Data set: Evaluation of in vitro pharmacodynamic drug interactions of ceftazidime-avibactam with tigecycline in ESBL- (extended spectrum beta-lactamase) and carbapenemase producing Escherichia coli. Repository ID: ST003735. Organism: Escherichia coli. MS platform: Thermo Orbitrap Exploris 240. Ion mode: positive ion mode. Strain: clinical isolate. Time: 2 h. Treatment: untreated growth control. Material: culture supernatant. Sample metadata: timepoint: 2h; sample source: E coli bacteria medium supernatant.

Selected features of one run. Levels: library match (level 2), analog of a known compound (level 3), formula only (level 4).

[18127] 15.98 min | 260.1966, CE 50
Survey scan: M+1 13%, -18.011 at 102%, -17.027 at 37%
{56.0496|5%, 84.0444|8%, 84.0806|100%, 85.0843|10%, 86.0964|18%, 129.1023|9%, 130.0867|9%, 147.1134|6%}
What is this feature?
Neutral formula C12H25N3O3 ([M+H]+); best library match H-Lys-Leu-OH, SMILES O=C(O)C(CC(C)C)NC(=O)C(N)CCCCN. Alternative with the same formula: Lysyl-Isoleucine (CCC(C)C(NC(=O)C(N)CCCCN)C(=O)O).
Annotated peaks: 147.1134 = C6H15N2O2+ (C6H11NO lost); 130.0867 = C6H12NO2+ (C6H14N2O lost); 129.1023 = C6H13N2O+ (C6H13NO2 lost); 86.0964 = C5H12N+ (C7H14N2O3 lost); 84.0806 = C5H10N+ (C7H16N2O3 lost); 56.0496 = C3H6N+

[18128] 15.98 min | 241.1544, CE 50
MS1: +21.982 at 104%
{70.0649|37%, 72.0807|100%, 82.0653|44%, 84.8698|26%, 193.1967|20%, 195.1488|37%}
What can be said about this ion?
Ion formula C12H21N2O3+; adduct and structure open.
Annotated peaks: 195.1488 = C11H19N2O+ (CH2O2 lost); 82.0653 = C5H8N+ (C7H13NO3 lost); 72.0807 = C4H10N+ (C8H11NO3 lost); 70.0649 = C4H8N+ (C8H13NO3 lost)

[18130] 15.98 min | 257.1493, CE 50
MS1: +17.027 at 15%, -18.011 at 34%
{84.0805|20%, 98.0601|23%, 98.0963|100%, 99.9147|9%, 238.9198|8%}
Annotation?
Ion formula C12H21N2O4+; adduct and structure open.
Annotated peaks: 98.0963 = C6H12N+ (C6H9NO4 lost); 98.0601 = C5H8NO+ (C7H13NO3 lost); 84.0805 = C5H10N+ (C7H11NO4 lost)

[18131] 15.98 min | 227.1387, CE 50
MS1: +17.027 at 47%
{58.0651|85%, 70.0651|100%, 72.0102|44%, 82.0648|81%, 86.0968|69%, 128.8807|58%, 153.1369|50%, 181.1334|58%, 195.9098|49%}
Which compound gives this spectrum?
C11H19N2O3+; most likely C11H18N2O3 as [M+H]+. No structure assigned.
Annotated peaks: 181.1334 = C10H17N2O+ (CH2O2 lost); 86.0968 = C5H12N+ (C6H7NO3 lost); 82.0648 = C5H8N+ (C6H11NO3 lost); 70.0651 = C4H8N+ (C7H11NO3 lost); 58.0651 = C3H8N+ (C8H11NO3 lost)
Ranked candidates for C11H18N2O3 [M+H]+: cyclo(L-Leu-L-4-Hyp), CC(C)CC1NC(=O)C2CC(O)CN2C1=O, p=12%; CC(C)CC1NC(=O)C2C(O)CCN2C1=O, p=10%; CCC(C)C1NC(=O)C2C(O)CCN2C1=O, p=7%; CCC(C)C1NC(=O)C2CCC(O)N2C1=O, p=4%; Staphyloamide A, CCC(C)C1NC(=O)C2(O)CCCN2C1=O, p=4%; something else, p=63%

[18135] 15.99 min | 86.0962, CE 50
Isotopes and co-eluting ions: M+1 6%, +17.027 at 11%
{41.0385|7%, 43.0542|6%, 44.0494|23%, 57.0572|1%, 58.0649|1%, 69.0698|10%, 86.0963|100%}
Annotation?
Ion formula C5H12N+; adduct and structure open.
Annotated peaks: 86.0963 = precursor; 69.0698 = C5H9+ (NH3 lost); 58.0649 = C3H8N+ (C2H4 lost); 44.0494 = C2H6N+ (C3H6 lost); 43.0542 = C3H7+ (C2H5N lost); 41.0385 = C3H5+ (C2H7N lost)

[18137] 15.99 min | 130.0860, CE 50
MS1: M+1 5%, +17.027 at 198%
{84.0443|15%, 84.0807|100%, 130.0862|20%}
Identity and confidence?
Ion formula C6H12NO2+; adduct and structure open. Class: Carboxylic acids and derivatives.
Annotated peaks: 130.0862 = precursor; 84.0807 = C5H10N+ (CH2O2 lost); 84.0443 = C4H6NO+ (C2H6O lost)

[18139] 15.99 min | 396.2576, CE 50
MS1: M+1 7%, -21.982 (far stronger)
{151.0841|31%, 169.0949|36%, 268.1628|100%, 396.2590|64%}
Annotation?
C17H35N5NaO4+; most likely C17H35N5O4 as [M+Na]+. No structure assigned.
Annotated peaks: 396.2590 = precursor; 268.1628 = C11H23N3NaO3+ (C6H12N2O lost); 169.0949 = C6H14N2NaO2+; 151.0841 = C6H12N2NaO+
Ranked candidates for C17H35N5O4 [M+Na]+: lysylvalyllysine, CC(C)C(NC(=O)C(N)CCCCN)C(=O)NC(CCCCN)C(=O)O, p=25%; something else, p=75%

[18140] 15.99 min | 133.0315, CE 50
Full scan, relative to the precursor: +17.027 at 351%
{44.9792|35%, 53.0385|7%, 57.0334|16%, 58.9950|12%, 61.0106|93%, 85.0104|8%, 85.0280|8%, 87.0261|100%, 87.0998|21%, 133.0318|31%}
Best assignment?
Ion formula C5H9O2S+; adduct and structure open.
Annotated peaks: 133.0318 = precursor; 87.0261 = C4H7S+ (CH2O2 lost); 85.0280 = C4H5O2+ (CH4S lost); 85.0104 = C4H5S+ (CH4O2 lost); 61.0106 = C2H5S+ (C3H4O2 lost); 58.9950 = C2H3S+ (C3H6O2 lost); 57.0334 = C3H5O+ (C2H4OS lost); 53.0385 = C4H5+ (CH4O2S lost); 44.9792 = CHS+ (C4H8O2 lost)
